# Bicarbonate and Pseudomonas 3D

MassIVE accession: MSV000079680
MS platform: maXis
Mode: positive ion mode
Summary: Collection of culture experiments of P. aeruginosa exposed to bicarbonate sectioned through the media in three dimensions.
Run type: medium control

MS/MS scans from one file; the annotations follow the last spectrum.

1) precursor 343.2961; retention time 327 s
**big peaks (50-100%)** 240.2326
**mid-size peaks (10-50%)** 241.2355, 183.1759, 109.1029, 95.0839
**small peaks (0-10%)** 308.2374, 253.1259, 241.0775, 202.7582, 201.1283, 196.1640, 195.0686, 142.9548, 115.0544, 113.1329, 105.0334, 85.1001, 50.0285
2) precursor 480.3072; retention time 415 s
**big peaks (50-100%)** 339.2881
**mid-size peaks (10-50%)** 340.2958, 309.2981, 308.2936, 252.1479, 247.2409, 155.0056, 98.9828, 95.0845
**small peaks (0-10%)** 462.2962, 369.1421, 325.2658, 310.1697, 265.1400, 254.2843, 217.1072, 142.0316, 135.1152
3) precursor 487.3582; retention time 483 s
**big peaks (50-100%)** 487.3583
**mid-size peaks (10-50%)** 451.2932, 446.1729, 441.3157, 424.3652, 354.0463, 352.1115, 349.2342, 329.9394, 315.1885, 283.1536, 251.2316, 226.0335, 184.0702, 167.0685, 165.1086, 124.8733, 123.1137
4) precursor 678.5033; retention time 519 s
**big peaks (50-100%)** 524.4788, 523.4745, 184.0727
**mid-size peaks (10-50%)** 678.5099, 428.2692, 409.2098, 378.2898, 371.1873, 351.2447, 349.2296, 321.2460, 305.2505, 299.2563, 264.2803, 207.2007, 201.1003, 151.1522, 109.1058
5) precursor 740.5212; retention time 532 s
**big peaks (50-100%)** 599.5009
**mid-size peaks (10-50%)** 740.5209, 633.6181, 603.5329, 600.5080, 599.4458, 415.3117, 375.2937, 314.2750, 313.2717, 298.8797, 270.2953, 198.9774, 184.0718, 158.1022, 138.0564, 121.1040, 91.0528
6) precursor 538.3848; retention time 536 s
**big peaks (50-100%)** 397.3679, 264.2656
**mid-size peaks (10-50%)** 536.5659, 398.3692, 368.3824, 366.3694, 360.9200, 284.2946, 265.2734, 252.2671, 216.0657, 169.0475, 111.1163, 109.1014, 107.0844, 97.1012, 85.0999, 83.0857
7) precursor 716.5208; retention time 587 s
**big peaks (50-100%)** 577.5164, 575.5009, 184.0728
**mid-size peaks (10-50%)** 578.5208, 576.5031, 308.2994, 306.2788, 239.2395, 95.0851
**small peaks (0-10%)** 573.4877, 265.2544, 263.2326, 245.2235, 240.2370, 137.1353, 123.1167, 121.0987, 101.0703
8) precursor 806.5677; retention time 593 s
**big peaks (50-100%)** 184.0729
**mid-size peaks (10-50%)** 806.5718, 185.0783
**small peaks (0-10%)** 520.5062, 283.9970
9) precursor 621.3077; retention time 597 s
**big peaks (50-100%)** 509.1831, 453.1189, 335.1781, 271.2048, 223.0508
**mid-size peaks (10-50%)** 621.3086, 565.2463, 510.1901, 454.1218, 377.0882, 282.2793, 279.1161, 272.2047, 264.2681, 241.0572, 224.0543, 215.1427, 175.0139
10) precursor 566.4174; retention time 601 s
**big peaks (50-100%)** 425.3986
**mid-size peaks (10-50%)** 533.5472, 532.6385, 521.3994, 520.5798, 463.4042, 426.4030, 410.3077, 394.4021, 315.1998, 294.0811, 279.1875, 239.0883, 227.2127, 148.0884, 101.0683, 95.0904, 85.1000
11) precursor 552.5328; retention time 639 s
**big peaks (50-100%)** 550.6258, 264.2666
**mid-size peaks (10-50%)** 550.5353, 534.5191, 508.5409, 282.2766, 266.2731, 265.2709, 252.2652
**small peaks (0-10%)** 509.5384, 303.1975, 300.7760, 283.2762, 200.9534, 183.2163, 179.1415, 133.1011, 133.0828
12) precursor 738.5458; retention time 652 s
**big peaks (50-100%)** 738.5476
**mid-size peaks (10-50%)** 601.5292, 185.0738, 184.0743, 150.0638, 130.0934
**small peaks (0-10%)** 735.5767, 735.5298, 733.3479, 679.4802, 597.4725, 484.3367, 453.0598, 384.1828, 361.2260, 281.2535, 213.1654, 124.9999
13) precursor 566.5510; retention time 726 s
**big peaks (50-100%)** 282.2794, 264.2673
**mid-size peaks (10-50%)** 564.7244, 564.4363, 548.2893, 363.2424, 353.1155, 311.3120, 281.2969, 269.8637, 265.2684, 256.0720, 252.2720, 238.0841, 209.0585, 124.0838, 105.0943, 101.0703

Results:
1 (343.2961): Composition C19H39N2O3+; not identified further. Likely class: Carboxylic acids and derivatives.
Annotated peaks: m/z 85.1001 C6H13+ | m/z 105.0334 C7H5O+ | m/z 113.1329 C8H17+ | m/z 115.0544 C9H7+ | m/z 240.2326 C15H30NO+
2 (480.3072): lysophosphatidylethanolamine; LPE 18:1; C23H46NO7P; [M+H]+.
Annotated peaks: m/z 95.0845 C7H11+ | m/z 98.9828 H4O4P+ | m/z 247.2409 C18H31+ | m/z 254.2843 C17H36N+ | m/z 308.2936 C20H38NO+ | m/z 339.2881 C21H39O3+ | m/z 462.2962 C23H45NO6P+ (loss of H2O)
3 (487.3582): No confident match or formula.
4 (678.5033): Formula only (level 4): ion C36H73NO8P+; adduct uncertain.
Annotated peaks: m/z 184.0727 C5H15NO4P+ | m/z 299.2563 C18H35O3+ | m/z 321.2460 C23H31N+• | m/z 523.4745 C33H63O4+ | m/z 678.5099 C36H73NO8P+ (precursor)
5 (740.5212): Composition C41H75NO8P+; not identified further. Likely class: Glycerophospholipids.
Annotated peaks: m/z 184.0718 C5H15NO4P+ | m/z 198.9774 C7H4O5P+ | m/z 313.2717 C19H37O3+ | m/z 375.2937 C27H37N+• | m/z 599.4458 C34H64O6P+ | m/z 599.5009 C39H67O4+ | m/z 600.5080 C35H71NO4P+ | m/z 603.5329 C39H71O4+ | m/z 740.5209 C41H75NO8P+ (precursor)
6 (538.3848): Lipid: LPE 22:0 (C27H56NO7P, [M+H]+).
Annotated peaks: m/z 83.0857 C6H11+ | m/z 85.0999 C6H13+ | m/z 97.1012 C7H13+ | m/z 107.0844 C8H11+ | m/z 109.1014 C8H13+ | m/z 111.1163 C8H15+ | m/z 252.2671 C17H34N+ | m/z 284.2946 C18H38NO+ | m/z 397.3679 C25H49O3+
7 (716.5208): Composition C39H75NO8P+; not identified further. Likely class: Glycerophospholipids.
Annotated peaks: m/z 95.0851 C7H11+ | m/z 123.1167 C9H15+ | m/z 184.0728 C5H15NO4P+ | m/z 306.2788 C20H36NO+ | m/z 573.4877 C37H65O4+ | m/z 575.5009 C37H67O4+ | m/z 577.5164 C37H69O4+
8 (806.5677): Fragments are those of a phosphatidylcholine. Mass fits PC 38:6, C46H80NO8P, as [M+H]+.
Annotated peaks: m/z 184.0729 C5H15NO4P+ | m/z 520.5062 C34H66NO2+ | m/z 806.5718 C46H81NO8P+ (precursor)
9 (621.3077): C33H51O7P2+; most likely C33H50O7P2 as [M+H]+. No structure assigned.
Annotated peaks: m/z 175.0139 C6H8O4P+ | m/z 215.1427 C15H19O+ | m/z 271.2048 C19H27O+ | m/z 377.0882 C15H23O7P2+ | m/z 453.1189 C21H27O7P2+ | m/z 509.1831 C25H35O7P2+ | m/z 510.1901 C25H36O7P2+• | m/z 565.2463 C29H43O7P2+ (loss of C4H8) | m/z 621.3086 C33H51O7P2+ (precursor)
Structure candidates for C33H50O7P2 [M+H]+, most likely first: CC(C)(C)c1ccc(OP2OCC3(CO2)COP(=O)(Oc2ccc(C(C)(C)C)cc2C(C)(C)C)OC3)c(C(C)(C)C)c1 45% | none of these 55%
10 (566.4174): LPE 24:0, C29H60NO7P, [M+H]+; lysophosphatidylethanolamine by its class-specific fragments.
Annotated peaks: m/z 85.1000 C6H13+ | m/z 394.4021 C26H52NO+ | m/z 425.3986 C27H53O3+ | m/z 463.4042 C29H53NO3+• | m/z 521.3994 C28H58O6P+ (loss of CH3NO)
11 (552.5328): [M+H]+ of Cer 18:1;O2/17:0, C35H69NO3 (rule-based lipid annotation).
Annotated peaks: m/z 133.1011 C10H13+ | m/z 179.1415 C12H19O+ | m/z 264.2666 C18H34N+ | m/z 282.2766 C18H36NO+ | m/z 508.5409 C34H70NO+ (loss of CO2)
12 (738.5458): Lipid: PC O-34:5 (C42H76NO7P, [M+H]+).
Annotated peaks: m/z 124.9999 C2H6O4P+ | m/z 484.3367 C23H51NO7P+ | m/z 601.5292 C36H74O4P+ | m/z 738.5476 C42H77NO7P+ (precursor)
13 (566.5510): ceramide; Cer 18:1;O2/18:0; C36H71NO3; [M+H]+.
Annotated peaks: m/z 264.2673 C18H34N+ | m/z 282.2794 C18H36NO+
